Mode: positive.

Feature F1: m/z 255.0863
89.0598:396[C4H9O2+] 99.0442:239[C5H7O2+] 99.0805:106[C6H11O+] 107.0705:184[C4H11O3+] 109.0648:90[C7H9O+] 123.0807:102[C8H11O+] 127.0752:113[C7H11O2+] 137.0962:251[C9H13O+] 149.0235:999[C8H5O3+] 149.0960:86[C10H13O+] 155.1071:146[C9H15O2+ (loss of C3O4)] 161.0965:116 177.0912:95[C11H13O2+ (loss of CH2O4)] 179.0704:115[C10H11O3+ (loss of C2H4O3)] 193.0493:97[C10H9O4+ (loss of C2H6O2)] 219.1029:94 219.1380:112 237.1489:310
The ion is C12H15O6+. Another ion of the same compound would help confirm this. tR 271 s.

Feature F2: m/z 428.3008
85.1014:284[C6H13+] 87.0442:999[C4H7O2+] 93.0700:94[C7H9+] 103.0390:458[C4H7O3+] 121.0649:277[C8H9O+] 133.0650:203[C9H9O+] 135.0805:386[C9H11O+] 149.0962:173[C10H13O+] 153.0911:323[C9H13O2+] 159.0806:150[C11H11O+] 161.0962:185[C11H13O+] 165.0912:226[C10H13O2+] 177.0912:113[C11H13O2+] 179.1067:131[C11H15O2+] 193.1225:108[C12H17O2+] 221.1175:713[C13H17O3+] 239.1281:234[C13H19O4+] 285.1335:486[C14H21O6+]
The ion is C23H42NO6+. tR 644 s.

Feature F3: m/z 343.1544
80.9480:102 81.0700:64[C6H9+] 83.0856:35 91.0542:30 95.0493:33 95.0856:92[C7H11+] 97.1009:44[C7H13+] 105.0336:704[C7H5O+] 107.0855:39 109.1012:54[C8H13+] 123.1167:34 133.1011:28 153.0912:54[C9H13O2+] 163.0755:999[C10H11O2+] 240.2321:143 298.2732:115 299.2574:53 325.2143:69
The ion is C20H23O5+. tR 632 s.
Structure candidates for C20H22O5 [M+H]+, most likely first: Di(propylene glycol) dibenzoate, CC(COCC(C)OC(=O)c1ccccc1)OC(=O)c1ccccc1: 0.30; 2-(2-benzoyloxypropoxy)propyl benzoate, CC(COC(=O)c1ccccc1)OCC(C)OC(=O)c1ccccc1: 0.22; 3-(3-benzoyloxypropoxy)propyl benzoate, O=C(OCCCOCCCOC(=O)c1ccccc1)c1ccccc1: 0.12; 2-(1-benzoyloxypropan-2-yloxy)propyl benzoate, CC(COC(=O)c1ccccc1)OC(C)COC(=O)c1ccccc1: 0.06; something else: 0.30

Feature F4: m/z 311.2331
81.0701:57[C6H9+] 93.0699:98[C7H9+] 97.0648:48[C6H9O+] 100.0757:39 101.0598:335[C5H9O2+] 102.0631:161 107.0853:58[C8H11+] 111.0443:44[C6H7O2+] 121.1012:46[C9H13+] 128.0707:55[C6H10NO2+] 149.1327:580[C11H17+] 167.1431:201[C11H19O+] 184.1699:271[C11H22NO+] 250.2173:40 266.2116:367[C16H28NO2+ (loss of CH3NO)] 276.1963:48[C17H26NO2+ (loss of H2O + NH3)] 294.2067:999[C17H28NO3+ (loss of NH3)] 311.2338:272[C17H31N2O3+ precursor]
Best ion formula, uncertain: C17H31N2O3+. tR 375 s.

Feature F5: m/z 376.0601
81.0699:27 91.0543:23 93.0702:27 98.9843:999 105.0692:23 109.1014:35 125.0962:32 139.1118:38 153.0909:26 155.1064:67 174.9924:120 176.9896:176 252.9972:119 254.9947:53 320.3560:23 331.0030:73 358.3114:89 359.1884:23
No confident match or formula. tR 567 s.

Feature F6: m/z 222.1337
83.0494:54[C5H7O+] 95.0493:18 97.0651:46[C6H9O+] 101.0599:39 111.0442:408[C6H7O2+] 115.0755:266[C6H11O2+] 119.0491:21 129.0548:173[C6H9O3+ (loss of C3H11NO2)] 143.0704:340[C7H11O3+ (loss of C2H9NO2)] 151.0754:29 155.0704:247[C8H11O3+ (loss of CH9NO2)] 161.0811:335[C7H13O4+ (loss of C2H7NO)] 173.0811:347[C8H13O4+ (loss of CH7NO)] 178.1225:16 187.0967:999[C9H15O4+ (loss of H2O + NH3)] 204.1016:42 204.1386:24 205.0896:22
Ion C9H20NO5+, likely [M+NH4]+ of C9H16O5; structure open. tR 266 s.
Structure candidates for C9H16O5 [M+NH4]+, most likely first: COC(=O)CCCCC(=O)OCCO (in silico): 0.06; O=C(O)CCCCCC(=O)OCCO (in silico): 0.05; something else: 0.89

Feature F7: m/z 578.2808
83.0494:67[C5H7O+] 101.0599:37 111.0440:175[C6H7O2+] 127.0757:57[C7H11O2+] 129.0540:42[C6H9O3+] 155.0704:799[C8H11O3+] 173.0810:999[C8H13O4+] 217.1072:382[C10H17O5+] 302.2842:41[C21H36N+] 326.9061:44 340.2778:41 348.0265:35 447.8498:35 451.0568:40 561.2540:650[C26H41O13+ (loss of NH3)]
Ion C26H44NO13+, likely [M+NH4]+ of C26H40O13; structure open. Class: Carboxylic acids and derivatives. tR 553 s.

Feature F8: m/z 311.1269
84.9111:12 184.0280:14 197.0594:13 217.0858:14 221.1279:16 248.1285:14 265.1217:124[C18H17O2+ (loss of CH2O2)] 283.1331:999[C18H19O3+ (loss of CO)] 293.1152:54 293.1493:16 301.1437:572 311.1281:906[C19H19O4+ precursor]
The ion is C19H19O4+. tR 179 s.

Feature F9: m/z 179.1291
81.0450:99[C4H5N2+ (loss of C5H10N2)] 95.0605:229[C5H7N2+ (loss of C4H8N2)] 96.0555:55[C4H6N3+ (loss of C5H9N)] 97.0399:49 97.0761:89[C5H9N2+ (loss of C4H6N2)] 110.0715:58[C5H8N3+ (loss of C4H7N)] 111.0917:71[C6H11N2+ (loss of C3H4N2)] 120.0556:55[C6H6N3+ (loss of C3H9N)] 121.0759:49[C7H9N2+ (loss of C2H6N2)] 122.0715:63[C6H8N3+ (loss of C3H7N)] 124.0869:59[C6H10N3+ (loss of C3H5N)] 136.0870:108[C7H10N3+ (loss of C2H5N)] 137.0823:999[C6H9N4+ (loss of C3H6)] 138.0667:48 138.1025:137[C7H12N3+ (loss of C2H3N)] 161.0824:79 162.1029:108[C9H12N3+ (loss of NH3)] 179.1290:320[C9H15N4+ precursor]
The ion is C9H15N4+. tR 776 s.

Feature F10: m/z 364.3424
82.0654:391 83.0496:61[C5H7O+] 85.1015:56[C6H13+] 89.0599:914 100.0755:141 127.0422:46 133.0862:251 139.1121:49[C9H15O+] 149.0235:65 151.0966:999[C6H15O4+] 193.8160:52 303.9406:63
The ion is C20H46NO4+. tR 688 s.

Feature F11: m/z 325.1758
171.0895:10 179.1181:24[C10H15N2O+] 220.0969:14[C12H14NO3+] 234.1127:11[C13H16NO3+ (loss of C3H9NO2)] 251.1391:204[C13H19N2O3+ (loss of C3H6O2)] 262.1083:17[C14H16NO4+ (loss of C2H9NO)] 263.1755:19[C15H23N2O2+ (loss of CH2O3)] 266.1627:181[C14H22N2O3+•] 279.1348:10[C14H19N2O4+ (loss of C2H6O)] 280.1183:19[C14H18NO5+ (loss of C2H7N)] 289.1536:16 293.1143:12 295.1285:17[C14H19N2O5+ (loss of C2H6)] 307.1281:33 307.1666:14 308.1137:18 310.1528:158[C15H22N2O5+•] 325.1762:999[C16H25N2O5+ precursor]
Best ion formula, uncertain: C16H25N2O5+. tR 212 s.

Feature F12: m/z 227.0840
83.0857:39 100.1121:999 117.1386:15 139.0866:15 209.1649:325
No annotation. tR 180 s.

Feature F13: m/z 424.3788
83.0857:60[C6H11+] 86.0602:818[C4H8NO+] 88.0759:236[C4H10NO+] 98.0962:42[C6H12N+] 104.0707:54[C4H10NO2+] 121.1016:45[C9H13+] 153.1274:37 159.1464:34 160.1333:999[C8H18NO2+] 306.2791:234[C20H36NO+] 308.2948:153[C20H38NO+] 424.3795:636[C26H50NO3+ precursor]
Ion C26H50NO3+, likely [M+H]+ of C26H49NO3; structure open. tR 729 s.

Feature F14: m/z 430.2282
87.0442:49[C4H7O2+] 89.0598:77[C4H9O2+] 103.0390:465[C4H7O3+] 103.0754:75[C5H11O2+] 117.0547:999[C5H9O3+] 127.0754:73[C7H11O2+] 133.0861:61[C6H13O3+] 147.0652:52[C6H11O4+] 147.1014:32 161.0810:109[C7H13O4+] 331.1176:26 349.1289:44 367.1395:24 377.1201:40 377.1655:24 395.1297:41 395.1725:24 430.2280:31[C17H36NO11+ precursor]
Ion C17H36NO11+, likely [M+NH4]+ of C17H32O11; structure open. Class: Carboxylic acids and derivatives. tR 273 s.
Structure candidates for C17H32O11 [M+NH4]+, most likely first: COC(=O)COCCOCCOCCOCCOCCOCCOCC(=O)O: 0.44; something else: 0.56

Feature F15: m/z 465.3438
100.1123:127[C6H14N+] 111.0444:39[C6H7O2+] 112.1122:450[C7H14N+] 124.0225:32 131.0859:34[C10H11+] 133.1016:55[C10H13+] 182.1544:52[C11H20NO+] 200.8402:36 209.1651:99[C12H21N2O+] 210.1493:231[C12H20NO2+] 212.0048:38 219.2204:37 221.1639:45 238.1913:72[C13H24N3O+] 338.2820:83 447.3325:166[C25H43N4O3+ (loss of H2O)] 465.3450:999[C25H45N4O4+ precursor]
The ion is C25H45N4O4+. tR 332 s.

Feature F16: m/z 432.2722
81.0337:12 83.0493:19 85.0285:16 91.0543:23 103.0754:22 107.0856:106[C8H11+] 111.0442:22 119.0856:999[C9H11+] 129.0547:35 133.0650:17 135.0805:354[C9H11O+] 147.0652:23 281.1384:28 415.2105:23
The ion is C23H39NNaO5+. Another ion of the same compound would help confirm this. tR 584 s.

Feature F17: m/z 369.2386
83.0489:31 100.0760:28 100.1121:123[C6H14N+] 101.0599:102[C5H9O2+] 102.0633:36 111.0443:149[C6H7O2+] 125.0962:28 128.0707:152[C6H10NO2+] 140.0706:68[C7H10NO2+] 182.1541:190[C11H20NO+] 210.1490:999[C12H20NO2+] 227.1762:106[C12H23N2O2+] 228.1605:59[C12H22NO3+] 242.1747:117[C13H24NO3+] 265.1398:28 309.2167:37 337.2127:415[C18H29N2O4+ (loss of CH4O)] 369.2373:259[C19H33N2O5+ precursor]
The ion is C19H33N2O5+. tR 430 s.

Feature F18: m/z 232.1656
91.0544:10 95.0855:35 109.1014:89[C8H13+] 111.1167:17 119.0856:17 137.0962:25 154.1228:368[C9H16NO+ (loss of CH6N2O2)] 155.1070:32 172.1333:987[C9H18NO2+ (loss of CH4N2O)] 173.1178:29 197.0802:13 208.9550:12 214.1551:999[C10H20N3O2+ (loss of H2O)] 215.0923:10 232.1687:223
Ion C10H22N3O3+, likely [M+H]+ of C10H21N3O3; structure open. tR 213 s.

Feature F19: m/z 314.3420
81.0701:67[C6H9+] 83.0858:78[C6H11+] 85.0650:84[C5H9O+] 95.0857:100[C7H11+] 97.1013:93[C7H13+] 109.1013:72[C8H13+] 121.1014:45 175.1482:80 177.1637:58 193.1590:54 195.1745:51 210.1855:41 212.2007:58 228.1961:86 279.2318:70 296.3314:999[C20H42N+ (loss of H2O)] 297.2424:152 314.3419:357[C20H44NO+ precursor]
Ion C20H44NO+, likely [M+H]+ of C20H43NO; structure open. tR 612 s.
Structure candidates for C20H43NO [M+H]+, most likely first: Paecilaminol, CCC(C)CC(C)CCCCCCCCCCC(O)C(C)N: 0.32; 3-amino-2-methylnonadecan-4-ol, CCCCCCCCCCCCCCCC(O)C(N)C(C)C: 0.13; something else: 0.55

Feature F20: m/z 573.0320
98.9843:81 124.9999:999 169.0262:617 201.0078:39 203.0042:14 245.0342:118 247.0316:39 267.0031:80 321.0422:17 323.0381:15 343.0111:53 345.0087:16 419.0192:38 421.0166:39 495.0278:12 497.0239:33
Not annotated. tR 584 s.

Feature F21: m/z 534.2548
93.0554:45[C3H9O3+] 97.0655:40[C6H9O+] 111.0441:79[C6H7O2+] 126.1660:45 155.0704:457[C8H11O3+] 173.0808:999[C8H13O4+] 471.9348:45 517.2283:324[C24H37O12+ (loss of NH3)]
Ion C24H40NO12+, likely [M+NH4]+ of C24H36O12; structure open. tR 554 s.
Structure candidates for C24H36O12 [M+NH4]+, most likely first: O=C1CCCCC(=O)OCCOC(=O)CCCCC(=O)OCCOC(=O)CCCCC(=O)OCCO1 (in silico): 0.22; something else: 0.78

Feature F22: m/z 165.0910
79.0544:14 91.0543:84[C7H7+ (loss of C3H6O2)] 95.0857:11 105.0700:418[C8H9+ (loss of C2H4O2)] 107.0492:11 107.0853:11 117.0700:42[C9H9+ (loss of CH4O2)] 119.0856:999[C9H11+ (loss of CH2O2)] 123.0804:109[C8H11O+ (loss of C2H2O)] 129.0700:25 137.0963:23 147.0805:270[C10H11O+ (loss of H2O)] 165.0910:64[C10H13O2+ precursor]
The ion is C10H13O2+. tR 421 s.

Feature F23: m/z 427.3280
100.1120:416[C6H14N+] 142.1227:991[C8H16NO+] 159.1489:157[C8H19N2O+] 203.1095:69 210.1495:419[C12H20NO2+] 228.1595:146[C12H22NO3+] 239.1057:67 267.1049:70 268.2039:84 269.1862:808[C14H25N2O3+] 299.1259:117 345.1333:84 368.2951:84 391.1377:107 392.1404:145 409.3161:118 410.1516:112 427.3275:999[C22H43N4O4+ precursor]
Ion C22H43N4O4+, likely [M+H]+ of C22H42N4O4; structure open. tR 280 s.
Structure candidates for C22H42N4O4 [M+H]+, most likely first: CC(=O)NCCCCCCNC(=O)CCCCC(=O)NCCCCCCNC(C)=O (in silico): 0.15; something else: 0.85

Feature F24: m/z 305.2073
96.0807:15 111.0443:14 114.0914:999[C6H12NO+] 129.0544:10 132.1016:10 206.1178:14 214.1438:42[C11H20NO3+ (loss of C3H9NO2)] 224.1286:32 242.1386:200[C12H20NO4+ (loss of C2H9NO)] 245.1296:25 260.1494:260[C12H22NO5+ (loss of C2H7N)] 273.1240:14
The ion is C14H29N2O5+. tR 230 s.
Structure candidates for C14H25NO5 [M+NH4]+, most likely first: O=C(O)CCCCCCC(=O)NCCCCCC(=O)O (in silico): 0.12; something else: 0.88

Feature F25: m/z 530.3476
79.0545:55[C6H7+] 81.0701:56[C6H9+] 85.0650:54[C5H9O+] 91.0543:91[C7H7+] 93.0702:66[C7H9+] 95.0855:51[C7H11+] 111.0804:47[C7H11O+] 117.0546:330[C5H9O3+] 121.0649:92[C8H9O+] 127.0754:76[C7H11O2+] 133.1012:999[C10H13+] 147.0806:63[C10H11O+] 149.0958:189[C10H13O+] 153.0911:108[C9H13O2+] 171.1015:139[C9H15O3+] 189.1122:173[C9H17O4+] 199.1329:74[C11H19O3+] 291.2315:67[C19H31O2+]
The ion is C31H48NO6+. tR 655 s.

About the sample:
Source given for the study: environmental samples
Acquired on: Q Exactive
Material: reef water dissolved organic matter
Setting: coral reef
Data set: Moorea2021 Diel PearlJam Recharge
